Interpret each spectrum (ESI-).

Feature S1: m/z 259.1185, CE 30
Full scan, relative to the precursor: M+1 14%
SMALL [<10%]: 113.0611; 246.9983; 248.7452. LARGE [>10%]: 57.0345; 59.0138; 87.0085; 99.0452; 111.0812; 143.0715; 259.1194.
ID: Composition C12H19O6-; not identified further. It comes off at 8.4 min.
Peaks:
- m/z 57.0345 C3H5O-
- m/z 59.0138 C2H3O2-
- m/z 87.0085 C3H3O3- (C9H16O3 lost)
- m/z 99.0452 C5H7O2- (C7H12O4 lost)
- m/z 111.0812 C7H11O- (C5H8O5 lost)
- m/z 113.0611 C6H9O2- (C6H10O4 lost)
- m/z 143.0715 C7H11O3- (C5H8O3 lost)
- m/z 259.1194 precursor

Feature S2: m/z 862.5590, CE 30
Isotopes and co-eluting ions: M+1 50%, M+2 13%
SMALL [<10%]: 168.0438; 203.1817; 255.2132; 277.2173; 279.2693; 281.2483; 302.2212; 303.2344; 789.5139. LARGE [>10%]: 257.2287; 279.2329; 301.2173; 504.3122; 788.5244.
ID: phosphatidylcholine; PC 18:2_20:5; C46H78NO8P; [M+CH3COO]-. It comes off at 8.4 min.
Peaks:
- m/z 168.0438 C4H11NO4P-
- m/z 277.2173 C18H29O2-
- m/z 279.2329 C18H31O2-
- m/z 279.2693 C19H35O-
- m/z 281.2483 C18H33O2-
- m/z 301.2173 C20H29O2-
- m/z 788.5244 C45H75NO8P- (C3H6O2 lost)

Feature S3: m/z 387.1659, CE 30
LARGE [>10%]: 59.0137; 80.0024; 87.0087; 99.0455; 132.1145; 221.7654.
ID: Composition C18H27O9-; not identified further. It comes off at 8.4 min.
Peaks:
- m/z 59.0137 C2H3O2-
- m/z 87.0087 C3H3O3-
- m/z 99.0455 C5H7O2-

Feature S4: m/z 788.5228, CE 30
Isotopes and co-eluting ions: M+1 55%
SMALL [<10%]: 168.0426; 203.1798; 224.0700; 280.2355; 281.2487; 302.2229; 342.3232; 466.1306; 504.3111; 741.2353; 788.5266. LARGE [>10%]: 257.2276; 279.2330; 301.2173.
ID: Likely formula C45H76NO8P ([M-H]-, ion C45H75NO8P-). It comes off at 8.4 min.
Peaks:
- m/z 168.0426 C4H11NO4P-
- m/z 203.1798 C15H23-
- m/z 224.0700 C7H15NO5P-
- m/z 257.2276 C19H29-
- m/z 279.2330 C18H31O2-
- m/z 301.2173 C20H29O2-
- m/z 504.3111 C25H47NO7P-
- m/z 788.5266 precursor
Chance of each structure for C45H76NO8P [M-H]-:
- CCC=CCC=CCC=CCC=CCC=CCCCC(=O)OC(COC(=O)CCCCCCCC=CCC=CCCCCC)COP(=O)(O)OCCN(C)C: 43%
- CCC=CCC=CCC=CCC=CCC=CCCCC(=O)OCC(COP(=O)(O)OCCN(C)C)OC(=O)CCCCCCCC=CCC=CCCCCC: 27%
- other: 30%

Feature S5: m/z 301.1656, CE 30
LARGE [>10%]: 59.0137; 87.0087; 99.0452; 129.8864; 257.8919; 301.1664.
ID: Composition C15H25O6-; not identified further. It comes off at 8.4 min.
Peaks:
- m/z 59.0137 C2H3O2-
- m/z 87.0087 C3H3O3-
- m/z 99.0452 C5H7O2-
- m/z 301.1664 precursor

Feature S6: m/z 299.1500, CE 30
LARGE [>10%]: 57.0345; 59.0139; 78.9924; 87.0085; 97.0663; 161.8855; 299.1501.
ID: Composition C15H23O6-; not identified further. It comes off at 8.5 min.
Peaks:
- m/z 57.0345 C3H5O-
- m/z 59.0139 C2H3O2-
- m/z 87.0085 C3H3O3-
- m/z 97.0663 C6H9O-
- m/z 299.1501 precursor

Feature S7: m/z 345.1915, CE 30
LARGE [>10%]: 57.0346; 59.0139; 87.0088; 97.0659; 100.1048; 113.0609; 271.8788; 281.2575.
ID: Composition C17H29O7-; not identified further. It comes off at 8.4 min.
Peaks:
- m/z 57.0346 C3H5O-
- m/z 59.0139 C2H3O2-
- m/z 87.0088 C3H3O3-
- m/z 97.0659 C6H9O-
- m/z 113.0609 C6H9O2-

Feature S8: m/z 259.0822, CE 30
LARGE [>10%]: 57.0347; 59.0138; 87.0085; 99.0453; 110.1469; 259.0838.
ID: Composition C11H15O7-; not identified further. It comes off at 8.4 min.
Peaks:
- m/z 57.0347 C3H5O-
- m/z 59.0138 C2H3O2-
- m/z 87.0085 C3H3O3- (C8H12O4 lost)
- m/z 99.0453 C5H7O2- (C6H8O5 lost)
- m/z 259.0838 precursor

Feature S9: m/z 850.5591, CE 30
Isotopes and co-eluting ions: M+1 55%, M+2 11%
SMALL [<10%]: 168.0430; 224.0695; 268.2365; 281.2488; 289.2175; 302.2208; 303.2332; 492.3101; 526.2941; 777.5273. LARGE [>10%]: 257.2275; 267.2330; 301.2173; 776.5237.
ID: [M+CH3COO]- of PC 17:1_20:5, C45H78NO8P (rule-based lipid annotation). It comes off at 8.5 min.
Peaks:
- m/z 168.0430 C4H11NO4P-
- m/z 224.0695 C7H15NO5P-
- m/z 257.2275 C19H29-
- m/z 267.2330 C17H31O2-
- m/z 281.2488 C18H33O2-
- m/z 289.2175 C19H29O2-
- m/z 301.2173 C20H29O2-
- m/z 492.3101 C24H47NO7P-
- m/z 776.5237 C44H75NO8P- (C3H6O2 lost)

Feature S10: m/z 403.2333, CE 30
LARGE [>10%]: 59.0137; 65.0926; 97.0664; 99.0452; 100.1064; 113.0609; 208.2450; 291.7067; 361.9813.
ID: Composition C20H35O8-; not identified further. It comes off at 8.4 min.
Peaks:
- m/z 59.0137 C2H3O2-
- m/z 97.0664 C6H9O-
- m/z 99.0452 C5H7O2-
- m/z 113.0609 C6H9O2-

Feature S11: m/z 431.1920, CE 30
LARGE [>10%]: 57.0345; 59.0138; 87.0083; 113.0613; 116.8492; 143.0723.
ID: Composition C20H31O10-; not identified further. It comes off at 8.4 min.
Peaks:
- m/z 57.0345 C3H5O-
- m/z 59.0138 C2H3O2-
- m/z 87.0083 C3H3O3-
- m/z 113.0613 C6H9O2-
- m/z 143.0723 C7H11O3-

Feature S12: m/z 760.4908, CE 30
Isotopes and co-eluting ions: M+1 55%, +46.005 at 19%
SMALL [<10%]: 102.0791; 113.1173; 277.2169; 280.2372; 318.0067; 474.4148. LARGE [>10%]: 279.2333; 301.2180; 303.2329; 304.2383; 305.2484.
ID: [M-H]- of PE 38:7, C43H72NO8P. It comes off at 8.4 min.
Peaks:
- m/z 277.2169 C18H29O2-
- m/z 279.2333 C18H31O2-
- m/z 301.2180 C20H29O2-
- m/z 303.2329 C20H31O2-
- m/z 305.2484 C20H33O2-

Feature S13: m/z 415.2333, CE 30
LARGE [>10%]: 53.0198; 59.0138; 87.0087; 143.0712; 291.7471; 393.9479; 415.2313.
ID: Composition C21H35O8-; not identified further. It comes off at 8.4 min.
Peaks:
- m/z 59.0138 C2H3O2-
- m/z 87.0087 C3H3O3-
- m/z 143.0712 C7H11O3-
- m/z 415.2313 precursor

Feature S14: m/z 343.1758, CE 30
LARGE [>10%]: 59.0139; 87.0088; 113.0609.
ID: Composition C17H27O7-; not identified further. It comes off at 8.4 min.
Peaks:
- m/z 59.0139 C2H3O2-
- m/z 87.0088 C3H3O3-
- m/z 113.0609 C6H9O2-

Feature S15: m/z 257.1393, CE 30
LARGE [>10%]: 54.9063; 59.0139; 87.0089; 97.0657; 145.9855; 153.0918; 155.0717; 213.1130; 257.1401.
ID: Composition C13H21O5-; not identified further. It comes off at 8.4 min.
Peaks:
- m/z 59.0139 C2H3O2- (C11H18O3 lost)
- m/z 87.0089 C3H3O3- (C10H18O2 lost)
- m/z 97.0657 C6H9O- (C7H12O4 lost)
- m/z 153.0918 C9H13O2- (C4H8O3 lost)
- m/z 155.0717 C8H11O3- (C5H10O2 lost)
- m/z 213.1130 C11H17O4- (C2H4O lost)
- m/z 257.1401 precursor

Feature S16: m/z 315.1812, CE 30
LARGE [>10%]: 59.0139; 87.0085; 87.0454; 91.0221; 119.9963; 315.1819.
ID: Composition C16H27O6-; not identified further. It comes off at 8.4 min.
Peaks:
- m/z 59.0139 C2H3O2-
- m/z 87.0085 C3H3O3-
- m/z 87.0454 C4H7O2-
- m/z 315.1819 precursor

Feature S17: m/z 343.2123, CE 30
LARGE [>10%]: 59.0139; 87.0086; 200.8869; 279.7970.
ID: Composition C18H31O6-; not identified further. It comes off at 8.4 min.
Peaks:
- m/z 59.0139 C2H3O2-
- m/z 87.0086 C3H3O3-

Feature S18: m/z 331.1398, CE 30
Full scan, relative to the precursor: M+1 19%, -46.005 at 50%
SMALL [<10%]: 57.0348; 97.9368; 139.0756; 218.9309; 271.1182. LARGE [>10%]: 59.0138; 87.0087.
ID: Composition C15H23O8-; not identified further. It comes off at 8.5 min.
Peaks:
- m/z 57.0348 C3H5O-
- m/z 59.0138 C2H3O2-
- m/z 87.0087 C3H3O3-
- m/z 139.0756 C8H11O2- (C7H12O6 lost)
- m/z 271.1182 C13H19O6- (C2H4O2 lost)

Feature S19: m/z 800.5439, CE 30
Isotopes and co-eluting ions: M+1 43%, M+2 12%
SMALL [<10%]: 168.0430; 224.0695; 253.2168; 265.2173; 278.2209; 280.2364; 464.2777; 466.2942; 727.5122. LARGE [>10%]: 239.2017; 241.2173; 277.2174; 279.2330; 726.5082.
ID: Lipid: PC 33:3 (C41H76NO8P, [M+CH3COO]-). It comes off at 8.4 min.
Peaks:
- m/z 168.0430 C4H11NO4P-
- m/z 224.0695 C7H15NO5P-
- m/z 239.2017 C15H27O2-
- m/z 241.2173 C15H29O2-
- m/z 253.2168 C16H29O2-
- m/z 265.2173 C17H29O2-
- m/z 277.2174 C18H29O2-
- m/z 279.2330 C18H31O2-
- m/z 464.2777 C22H43NO7P-
- m/z 466.2942 C22H45NO7P-
- m/z 726.5082 C40H73NO8P- (C3H6O2 lost)

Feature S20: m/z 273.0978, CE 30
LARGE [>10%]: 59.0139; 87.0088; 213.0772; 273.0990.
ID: Composition C12H17O7-; not identified further. It comes off at 8.4 min.
Peaks:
- m/z 59.0139 C2H3O2-
- m/z 87.0088 C3H3O3- (C9H14O4 lost)
- m/z 213.0772 C10H13O5- (C2H4O2 lost)
- m/z 273.0990 precursor

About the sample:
Mass spectrometer: Thermo Orbitrap ID-X Tribrid
Study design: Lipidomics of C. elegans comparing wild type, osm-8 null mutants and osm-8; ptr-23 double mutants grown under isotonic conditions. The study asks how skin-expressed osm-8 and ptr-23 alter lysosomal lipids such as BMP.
Method: negative mode lipidomics, C18
Run type: pooled QC
Sample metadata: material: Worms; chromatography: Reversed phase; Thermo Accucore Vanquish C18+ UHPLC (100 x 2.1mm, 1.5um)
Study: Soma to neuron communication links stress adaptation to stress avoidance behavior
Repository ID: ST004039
